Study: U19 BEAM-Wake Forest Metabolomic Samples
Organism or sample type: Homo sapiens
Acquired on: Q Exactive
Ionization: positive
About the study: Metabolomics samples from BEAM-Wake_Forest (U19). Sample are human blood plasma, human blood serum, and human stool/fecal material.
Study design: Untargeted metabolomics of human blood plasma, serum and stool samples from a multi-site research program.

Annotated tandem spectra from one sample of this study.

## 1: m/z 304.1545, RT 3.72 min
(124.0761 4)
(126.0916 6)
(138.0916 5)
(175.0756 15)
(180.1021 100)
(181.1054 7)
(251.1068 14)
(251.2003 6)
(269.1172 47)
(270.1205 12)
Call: The ion is C17H22NO4+. (p = 1.00).
Peaks: 175.0756 C11H11O2+; 180.1021 C10H14NO2+; 251.1068 C17H15O2+ loss of 2 H2O + NH3; 269.1172 C17H17O3+ loss of H2O + NH3

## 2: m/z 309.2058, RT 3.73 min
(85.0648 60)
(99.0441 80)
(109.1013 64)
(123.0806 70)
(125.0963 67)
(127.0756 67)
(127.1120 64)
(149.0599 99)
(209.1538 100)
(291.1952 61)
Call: No confident match or formula.

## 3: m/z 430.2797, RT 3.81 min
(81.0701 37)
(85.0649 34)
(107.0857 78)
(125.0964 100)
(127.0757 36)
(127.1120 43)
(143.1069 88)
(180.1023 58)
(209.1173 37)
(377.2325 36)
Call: The ion is C22H40NO7+. (p = 0.99).
Peaks: 81.0701 C6H9+; 85.0649 C5H9O+; 107.0857 C8H11+; 125.0964 C8H13O+; 127.0757 C7H11O2+; 127.1120 C8H15O+; 143.1069 C8H15O2+; 180.1023 C10H14NO2+; 209.1173 C12H17O3+; 377.2325 C22H33O5+ loss of 2 H2O + NH3

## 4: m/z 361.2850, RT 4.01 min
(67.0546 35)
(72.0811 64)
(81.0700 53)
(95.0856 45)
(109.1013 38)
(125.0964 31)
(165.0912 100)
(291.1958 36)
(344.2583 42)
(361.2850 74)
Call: Tentative composition C22H37N2O2+. (p = 0.78).
Peaks: 67.0546 C5H7+; 72.0811 C4H10N+; 81.0700 C6H9+; 95.0856 C7H11+; 109.1013 C8H13+; 125.0964 C8H13O+; 165.0912 C10H13O2+; 344.2583 C22H34NO2+ loss of NH3; 361.2850 C22H37N2O2+ precursor

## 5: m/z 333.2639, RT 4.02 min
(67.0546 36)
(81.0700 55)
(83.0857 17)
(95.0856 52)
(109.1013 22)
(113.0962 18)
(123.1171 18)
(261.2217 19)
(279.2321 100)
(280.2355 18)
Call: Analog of FA 18:1;O2; mass difference +18.0106, +H2O. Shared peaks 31, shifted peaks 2. That gives C18H37O5+. Probably water added: a hydrated form, or a less dehydrated ion of the same compound; the site is not known. The formula is firmer than the structure.
Peaks: 67.0546 C5H7+; 81.0700 C6H9+; 83.0857 C6H11+; 95.0856 C7H11+; 109.1013 C8H13+; 113.0962 C7H13O+; 123.1171 C9H15+; 261.2217 C18H29O+ loss of H8O4; 279.2321 C18H31O2+ loss of 3 H2O

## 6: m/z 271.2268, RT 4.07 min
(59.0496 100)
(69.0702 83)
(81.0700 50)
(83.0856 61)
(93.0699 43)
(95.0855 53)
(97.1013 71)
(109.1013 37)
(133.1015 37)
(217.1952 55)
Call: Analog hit: FA 18:2;O | [M+H]+ | delta -26.0157 | -C2H2. 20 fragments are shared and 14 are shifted. That gives C16H30O3 ([M+H]+). The scaffold is a hypothesis.
Peaks: 59.0496 C3H7O+; 69.0702 C5H9+; 81.0700 C6H9+; 83.0856 C6H11+; 93.0699 C7H9+; 95.0855 C7H11+; 97.1013 C7H13+; 109.1013 C8H13+; 133.1015 C10H13+; 217.1952 C16H25+ loss of 3 H2O

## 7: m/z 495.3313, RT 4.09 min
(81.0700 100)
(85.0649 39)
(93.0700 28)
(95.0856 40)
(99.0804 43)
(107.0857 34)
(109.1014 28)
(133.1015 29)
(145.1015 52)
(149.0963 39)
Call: The ion is C28H47O7+. (p = 0.99).
Peaks: 81.0700 C6H9+; 85.0649 C5H9O+; 93.0700 C7H9+; 95.0856 C7H11+; 99.0804 C6H11O+; 107.0857 C8H11+; 109.1014 C8H13+; 133.1015 C10H13+; 145.1015 C11H13+; 149.0963 C10H13O+
Candidates for C28H46O7 [M+H]+, with the chance of each: 10% Pladienolide A, CCC(O)C(C)C1OC1CC(C)C=CC=C(C)C1OC(=O)CC(O)CCC(C)(O)C(O)C=CC1C; 7% CCC(O)C(C)C1OC1CC(C)C=CC=CC1OC(=O)C(C)C(O)CCC(C)(O)C(O)C=CC1C; 4% CCC(O)C(C)C1OC1CC(C)(O)C=CC=C(C)C1OC(=O)CC(O)CCC(C)(O)CC=CC1C; 3% CCC(O)C(C)C1OC1CC(C)C=CC=C(C)C1OC(=O)CC(O)CCC(C)(O)CCC(=O)C1C; 76% other

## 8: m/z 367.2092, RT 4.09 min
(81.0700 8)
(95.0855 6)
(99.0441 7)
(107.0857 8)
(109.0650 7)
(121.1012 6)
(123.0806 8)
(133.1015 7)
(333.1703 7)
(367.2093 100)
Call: C18H32NaO6+; most likely C18H32O6 as [M+Na]+. No structure assigned. This ion alone may not settle the call. (p = 0.92).
Peaks: 81.0700 C6H9+; 95.0855 C7H11+; 99.0441 C5H7O2+; 107.0857 C8H11+; 109.0650 C7H9O+; 121.1012 C9H13+; 123.0806 C8H11O+; 133.1015 C10H13+; 367.2093 C18H32NaO6+ precursor
